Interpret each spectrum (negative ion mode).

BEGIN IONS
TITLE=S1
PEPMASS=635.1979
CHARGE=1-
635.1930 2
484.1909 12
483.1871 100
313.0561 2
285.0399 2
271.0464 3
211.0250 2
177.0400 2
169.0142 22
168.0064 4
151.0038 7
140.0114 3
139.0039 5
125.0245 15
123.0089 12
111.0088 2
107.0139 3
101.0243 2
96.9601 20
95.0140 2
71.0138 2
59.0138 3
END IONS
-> C30H35O15-; most likely C30H36O15 as [M-H]-. No structure assigned. (p = 0.92). Collision energy 27.5.
Ranked candidates for C30H36O15 [M-H]-: CC(C)(O)C1CC=C(COC2OC(COC(=O)c3cc(O)c(O)c(O)c3)C(OC(=O)c3cc(O)c(O)c(O)c3)C(O)C2O)CC1, p=0.11; other, p=0.89
Peak assignments: m/z 635.1930 C30H35O15- (precursor); m/z 483.1871 C23H31O11-; m/z 169.0142 C7H5O5-; m/z 125.0245 C6H5O3-

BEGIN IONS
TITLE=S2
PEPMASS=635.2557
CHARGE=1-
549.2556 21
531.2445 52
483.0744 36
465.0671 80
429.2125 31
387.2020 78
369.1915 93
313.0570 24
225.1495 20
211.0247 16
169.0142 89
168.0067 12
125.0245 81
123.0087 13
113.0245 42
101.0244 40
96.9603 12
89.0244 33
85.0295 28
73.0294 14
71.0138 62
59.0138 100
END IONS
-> Composition C28H43O16-; not identified further. (p = 1.00). Collision energy 27.5.
Peak assignments: m/z 549.2556 C25H41O13- (loss of C3H2O3); m/z 531.2445 C25H39O12-; m/z 429.2125 C21H33O9-; m/z 387.2020 C19H31O8-; m/z 369.1915 C19H29O7-; m/z 313.0570 C13H13O9-; m/z 225.1495 C13H21O3-; m/z 211.0247 C9H7O6-; m/z 169.0142 C7H5O5-; m/z 168.0067 C7H4O5-•; m/z 125.0245 C6H5O3-; m/z 113.0245 C5H5O3-; m/z 101.0244 C4H5O3-; m/z 89.0244 C3H5O3-; m/z 85.0295 C4H5O2-; m/z 73.0294 C3H5O2-; m/z 71.0138 C3H3O2-; m/z 59.0138 C2H3O2-

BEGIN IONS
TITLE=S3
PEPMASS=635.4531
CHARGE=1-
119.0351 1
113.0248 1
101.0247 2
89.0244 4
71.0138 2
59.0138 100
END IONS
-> C37H63O8- fits the precursor and fragments; [M-H]- of C37H64O8. Structure not assigned. Collision energy 27.5.
Peak assignments: m/z 59.0138 C2H3O2-

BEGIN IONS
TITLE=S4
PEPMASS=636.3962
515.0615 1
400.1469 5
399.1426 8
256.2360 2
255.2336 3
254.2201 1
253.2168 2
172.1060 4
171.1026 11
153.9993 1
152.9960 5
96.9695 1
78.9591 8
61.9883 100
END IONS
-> Unassigned. Collision energy 27.5.

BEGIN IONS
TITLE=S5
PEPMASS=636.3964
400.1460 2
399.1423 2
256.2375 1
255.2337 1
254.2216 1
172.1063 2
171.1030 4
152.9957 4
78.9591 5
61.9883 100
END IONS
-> Unknown. Collision energy 27.5.

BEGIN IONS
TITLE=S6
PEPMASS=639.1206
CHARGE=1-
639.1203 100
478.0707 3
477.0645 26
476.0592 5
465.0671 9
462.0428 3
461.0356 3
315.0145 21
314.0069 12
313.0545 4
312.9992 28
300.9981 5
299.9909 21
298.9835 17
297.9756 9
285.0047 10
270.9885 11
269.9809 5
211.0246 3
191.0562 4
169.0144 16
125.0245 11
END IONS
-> C27H27O18-; most likely C27H28O18 as [M-H]-. No structure assigned. Class: Tannins. (p = 0.96). Collision energy 27.5.
Peak assignments: m/z 639.1203 C27H27O18- (precursor); m/z 476.0592 C21H16O13-•; m/z 465.0671 C20H17O13-; m/z 461.0356 C20H13O13-; m/z 211.0246 C9H7O6-; m/z 191.0562 C7H11O6-; m/z 169.0144 C7H5O5-; m/z 125.0245 C6H5O3-

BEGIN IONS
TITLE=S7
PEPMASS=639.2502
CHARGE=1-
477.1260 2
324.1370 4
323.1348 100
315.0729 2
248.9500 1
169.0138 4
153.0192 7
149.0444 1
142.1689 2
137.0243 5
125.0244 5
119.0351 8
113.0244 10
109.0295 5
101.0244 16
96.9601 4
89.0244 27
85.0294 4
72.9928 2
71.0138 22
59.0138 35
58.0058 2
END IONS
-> Tentative composition C27H43O17-. (p = 0.58). Collision energy 27.5.
Peak assignments: m/z 323.1348 C13H23O9-; m/z 169.0138 C7H5O5-; m/z 153.0192 C7H5O4-; m/z 137.0243 C7H5O3-; m/z 125.0244 C6H5O3-; m/z 119.0351 C4H7O4-; m/z 113.0244 C5H5O3-; m/z 109.0295 C6H5O2-; m/z 101.0244 C4H5O3-; m/z 89.0244 C3H5O3-; m/z 85.0294 C4H5O2-; m/z 71.0138 C3H3O2-; m/z 59.0138 C2H3O2-

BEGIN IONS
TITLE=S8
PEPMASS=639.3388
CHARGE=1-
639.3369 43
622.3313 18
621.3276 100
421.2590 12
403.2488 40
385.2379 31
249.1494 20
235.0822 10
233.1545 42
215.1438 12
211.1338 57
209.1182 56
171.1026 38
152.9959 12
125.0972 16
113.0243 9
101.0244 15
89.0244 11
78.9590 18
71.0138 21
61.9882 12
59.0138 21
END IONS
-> Tentative composition C33H51O12-. (p = 0.63). Collision energy 27.5.
Peak assignments: m/z 639.3369 C33H51O12- (precursor); m/z 621.3276 C33H49O11- (loss of H2O); m/z 421.2590 C24H37O6-; m/z 403.2488 C24H35O5-; m/z 385.2379 C24H33O4-; m/z 249.1494 C15H21O3-; m/z 235.0822 C9H15O7-; m/z 233.1545 C15H21O2-; m/z 215.1438 C15H19O-; m/z 211.1338 C12H19O3-; m/z 209.1182 C12H17O3-; m/z 171.1026 C9H15O3-; m/z 125.0972 C8H13O-; m/z 113.0243 C5H5O3-; m/z 101.0244 C4H5O3-; m/z 89.0244 C3H5O3-; m/z 71.0138 C3H3O2-; m/z 59.0138 C2H3O2-

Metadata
Species named by the depositors: Toxicodendron succedaneum
MS platform: Q Exactive
Study: Reference metabolome of Toxicodendron succedaneum, several tissues, redundant spectra removed
